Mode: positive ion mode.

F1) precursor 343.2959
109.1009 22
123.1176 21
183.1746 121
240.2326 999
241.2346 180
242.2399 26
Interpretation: The ion is C19H39N2O3+. Likely class: Carboxylic acids and derivatives. RT 7.1 min.
Peaks:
m/z 240.2326 C15H30NO+ (loss of C4H9NO2)
m/z 183.1746 C12H23O+ (loss of C7H16N2O2)

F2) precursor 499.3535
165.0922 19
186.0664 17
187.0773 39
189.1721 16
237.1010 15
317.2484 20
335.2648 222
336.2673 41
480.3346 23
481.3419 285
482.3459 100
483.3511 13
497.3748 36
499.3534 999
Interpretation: Formula C30H46N2O4 ([M+H]+), rings plus double bonds: 9. No structure assigned. RT 10.3 min.
Peaks:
m/z 499.3534 C30H47N2O4+ precursor
m/z 481.3419 C30H45N2O3+ (loss of H2O)
m/z 317.2484 C21H33O2+ (loss of C9H14N2O2)
m/z 237.1010 C15H13N2O+
m/z 187.0773 C12H11O2+
m/z 165.0922 C10H13O2+

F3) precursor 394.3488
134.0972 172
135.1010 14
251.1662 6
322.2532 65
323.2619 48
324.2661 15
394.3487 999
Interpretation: C28H43N, [M+H]+: DODPA or an isomer (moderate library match). CC(C)(C)CC(C)(C)c1ccc(Nc2ccc(C(C)(C)CC(C)(C)C)cc2)cc1. RT 14.1 min.
Peaks:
m/z 394.3487 C28H44N+ precursor
m/z 322.2532 C23H32N+ (loss of C5H12)
m/z 134.0972 C9H12N+

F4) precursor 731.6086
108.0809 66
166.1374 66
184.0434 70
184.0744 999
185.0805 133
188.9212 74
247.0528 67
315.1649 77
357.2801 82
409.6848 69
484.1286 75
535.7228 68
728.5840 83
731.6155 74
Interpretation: Lipid: SM 36:1;O2 (C41H83N2O6P, [M+H]+). RT 12.9 min.
Peaks:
m/z 357.2801 C24H37O2+
m/z 108.0809 C7H10N+

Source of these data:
Species: Homo sapiens
Mass spectrometer: maXis
Study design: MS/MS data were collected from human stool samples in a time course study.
Material: stool
Method: maXis instrument, MS/MS
Dataset: Human Stool Study from Human Stool
Tags: Human, Time Course, Stool
